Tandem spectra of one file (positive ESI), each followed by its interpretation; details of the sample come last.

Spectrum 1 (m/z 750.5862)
104.1064:999[C5H14NO+] 132.1014:337[C6H14NO2+] 178.1073:66[C7H16NO4+] 750.5862:812[precursor]
The ion is C44H80NO8+. Likely class: Glycerolipids. (p = 0.99). Observed at 21.7 min.

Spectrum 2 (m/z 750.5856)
86.0955:22 104.1063:831[C5H14NO+] 132.1011:269[C6H14NO2+] 178.1070:53[C7H16NO4+] 750.5844:999[precursor]
The ion is C44H80NO8+. Likely class: Glycerolipids. (p = 0.99). Observed at 21.9 min.

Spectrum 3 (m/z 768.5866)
86.0957:66[C5H12N+] 124.9993:50[C2H6O4P+] 184.0729:999 185.0759:92 768.5877:250[precursor]
ether phosphatidylcholine; PC O-36:4; C44H82NO7P; [M+H]+. Observed at 22.0 min.

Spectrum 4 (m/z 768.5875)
86.0958:70[C5H12N+] 124.9991:53[C2H6O4P+] 184.0732:999 185.0761:96 768.5886:256[precursor]
[M+H]+ of PC O-36:4, C44H82NO7P (rule-based lipid annotation). Observed at 22.5 min.

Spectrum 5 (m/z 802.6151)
86.0957:42[C5H12N+] 104.1063:999[C5H14NO+] 132.1011:374[C6H14NO2+] 178.1068:75[C7H16NO4+] 184.0724:33 472.3619:25 800.6003:478 802.6147:635[precursor]
C48H84NO8+; most likely C48H83NO8 as [M+H]+. No structure assigned. Likely class: Glycerolipids. (p = 0.96). Observed at 22.4 min.

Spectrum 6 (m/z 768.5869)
86.0958:64[C5H12N+] 104.1063:28 124.9991:50[C2H6O4P+] 184.0729:999 185.0759:88 768.5886:261[precursor]
[M+H]+ of PC O-36:4, C44H82NO7P (rule-based lipid annotation). Observed at 21.1 min.

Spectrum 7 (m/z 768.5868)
86.0958:62[C5H12N+] 124.9991:49[C2H6O4P+] 184.0730:999 185.0759:87 768.5878:234[precursor]
ether phosphatidylcholine; PC O-36:4; C44H82NO7P; [M+H]+. Observed at 21.8 min.

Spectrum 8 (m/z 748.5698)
104.1061:999[C5H14NO+] 132.1011:332[C6H14NO2+] 178.1063:70[C7H16NO4+] 748.5695:943[precursor]
Ion formula probably C44H78NO8+. Observed at 21.2 min.

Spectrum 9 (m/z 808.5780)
86.0956:51[C5H12N+] 184.0728:999 805.6246:47 808.5813:150[precursor]
The ion is C44H84NNaO8P+. Likely class: Glycerophospholipids. This ion alone may not settle the call. (p = 0.91). Observed at 22.3 min.

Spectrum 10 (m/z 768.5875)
86.0958:66[C5H12N+] 124.9992:54[C2H6O4P+] 184.0729:999 185.0759:96 768.5883:245[precursor]
[M+H]+ of PC O-36:4, C44H82NO7P (rule-based lipid annotation). Observed at 22.0 min.

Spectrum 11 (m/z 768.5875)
86.0959:69[C5H12N+] 124.9994:54[C2H6O4P+] 184.0731:999 185.0761:94 768.5880:255[precursor]
Level 3: PC O-36:4 | C44H82NO7P | [M+H]+. Observed at 22.5 min.

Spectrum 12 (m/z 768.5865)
86.0958:62[C5H12N+] 124.9992:53[C2H6O4P+] 184.0729:999 185.0758:90 768.5876:254[precursor]
Level 3: PC O-36:4 | C44H82NO7P | [M+H]+. Sum composition; the individual chains are not resolved. Observed at 22.3 min.

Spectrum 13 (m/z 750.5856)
104.1064:879[C5H14NO+] 132.1014:292[C6H14NO2+] 178.1067:63[C7H16NO4+] 750.5856:999[precursor]
The ion is C44H80NO8+. Likely class: Glycerolipids. (p = 0.99). Observed at 21.9 min.

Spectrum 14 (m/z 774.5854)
104.1064:999[C5H14NO+] 132.1015:326[C6H14NO2+] 184.0729:170 772.5720:63 774.5858:661[precursor]
Ion formula probably C46H80NO8+. Observed at 21.3 min.

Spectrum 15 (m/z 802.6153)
104.1065:999[C5H14NO+] 132.1014:369[C6H14NO2+] 178.1067:73[C7H16NO4+] 184.0730:40 472.3636:26 800.6011:424 802.6157:625[precursor]
C48H84NO8+; most likely C48H83NO8 as [M+H]+. No structure assigned. Likely class: Glycerolipids. (p = 0.96). Observed at 22.4 min.

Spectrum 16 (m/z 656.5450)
85.0276:183[C4H5O2+] 104.1066:29 144.1008:105[C7H14NO2+] 236.1482:652[C10H22NO5+] 428.3363:168[C24H46NO5+] 446.3468:823[C24H48NO6+] 654.5640:190 656.5427:999[precursor]
[M+H]+ of DGTS 28:0, C38H73NO7 (rule-based lipid annotation). Observed at 22.1 min.

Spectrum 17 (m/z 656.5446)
85.0277:203[C4H5O2+] 95.0846:19 104.1063:28 144.1016:128[C7H14NO2+] 236.1484:702[C10H22NO5+] 428.3363:188[C24H46NO5+] 446.3469:857[C24H48NO6+] 654.5639:193 656.5436:999[precursor]
[M+H]+ of DGTS 28:0, C38H73NO7 (rule-based lipid annotation). Observed at 22.1 min.

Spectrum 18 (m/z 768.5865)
86.0958:70[C5H12N+] 124.9990:55[C2H6O4P+] 184.0729:999 185.0759:95 768.5881:245[precursor]
Level 3: PC O-36:4 | C44H82NO7P | [M+H]+. Observed at 22.3 min.

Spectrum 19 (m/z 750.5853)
104.1062:899[C5H14NO+] 132.1011:284[C6H14NO2+] 178.1067:58[C7H16NO4+] 750.5856:999[precursor]
The ion is C44H80NO8+. Likely class: Glycerolipids. (p = 0.99). Observed at 21.9 min.

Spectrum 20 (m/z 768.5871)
86.0958:70[C5H12N+] 104.1065:21 124.9993:53[C2H6O4P+] 184.0730:999 185.0760:97 768.5884:253[precursor]
[M+H]+ of PC O-36:4, C44H82NO7P (rule-based lipid annotation). Observed at 22.6 min.

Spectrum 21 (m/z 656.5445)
85.0278:164[C4H5O2+] 104.1061:29 144.1014:117[C7H14NO2+] 236.1486:645[C10H22NO5+] 428.3371:161[C24H46NO5+] 446.3469:722[C24H48NO6+] 654.5641:149 656.5435:999[precursor]
Level 3: DGTS 28:0 | C38H73NO7 | [M+H]+. Observed at 22.3 min.

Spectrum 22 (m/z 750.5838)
104.1063:999[C5H14NO+] 132.1013:283[C6H14NO2+] 178.1068:48[C7H16NO4+] 750.5856:907[precursor]
The ion is C44H80NO8+. (p = 0.99). Observed at 22.2 min.

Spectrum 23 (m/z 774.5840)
104.1062:999[C5H14NO+] 132.1011:323[C6H14NO2+] 178.1067:68[C7H16NO4+] 184.0728:119 772.5706:259 774.5854:918[precursor]
Ion formula probably C46H80NO8+. Observed at 21.1 min.

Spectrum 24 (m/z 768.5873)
86.0959:70[C5H12N+] 124.9992:52[C2H6O4P+] 184.0730:999 185.0761:94 768.5882:248[precursor]
Lipid: PC O-36:4 (C44H82NO7P, [M+H]+). Only the total of carbons and double bonds is known. Observed at 22.0 min.

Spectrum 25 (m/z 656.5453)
85.0278:298[C4H5O2+] 104.1069:40 144.1014:105[C7H14NO2+] 236.1487:618[C10H22NO5+] 339.2528:20 428.3367:150[C24H46NO5+] 446.3467:778[C24H48NO6+] 654.5643:338 656.5444:999[precursor]
Lipid: DGTS 28:0 (C38H73NO7, [M+H]+). Observed at 21.9 min.

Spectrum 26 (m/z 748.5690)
104.1063:999[C5H14NO+] 132.1012:367[C6H14NO2+] 178.1065:70[C7H16NO4+] 748.5702:579[precursor]
Ion formula probably C44H78NO8+. Observed at 21.2 min.

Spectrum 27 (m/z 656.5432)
85.0279:139[C4H5O2+] 144.1012:115[C7H14NO2+] 184.0725:38 236.1487:670[C10H22NO5+] 428.3364:169[C24H46NO5+] 446.3467:780[C24H48NO6+] 654.5649:161 656.5437:999[precursor]
DGTS or DGTA betaine lipid; DGTS 28:0; C38H73NO7; [M+H]+. Observed at 22.3 min.

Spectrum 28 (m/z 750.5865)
86.0951:45[C5H12N+] 104.1063:999[C5H14NO+] 132.1012:319[C6H14NO2+] 750.5847:973[precursor]
The ion is C44H80NO8+. (p = 0.93). Observed at 22.5 min.

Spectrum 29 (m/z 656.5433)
85.0275:216[C4H5O2+] 95.0851:17 104.1060:39 144.1016:118[C7H14NO2+] 236.1487:751[C10H22NO5+] 428.3366:188[C24H46NO5+] 446.3473:873[C24H48NO6+] 654.5637:200 656.5439:999[precursor]
Level 3: DGTS 28:0 | C38H73NO7 | [M+H]+. Observed at 22.0 min.

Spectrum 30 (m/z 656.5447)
85.0278:278[C4H5O2+] 104.1064:50 144.1012:116[C7H14NO2+] 236.1485:651[C10H22NO5+] 339.2529:18 428.3379:178[C24H46NO5+] 446.3469:847[C24H48NO6+] 654.5643:300 656.5438:999[precursor]
Fragments are those of a DGTS or DGTA betaine lipid. Mass fits DGTS 28:0, C38H73NO7, as [M+H]+. Observed at 21.9 min.

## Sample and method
Organism: Orbicella faveolata
Instrument: impact II
Preparation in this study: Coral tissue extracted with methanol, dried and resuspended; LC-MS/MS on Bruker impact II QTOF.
Health: healthy (SCTLD absent)
Material: coral tissue extract
Time: Fall
Setting: ECA
Treatment: amoxicillin
Study: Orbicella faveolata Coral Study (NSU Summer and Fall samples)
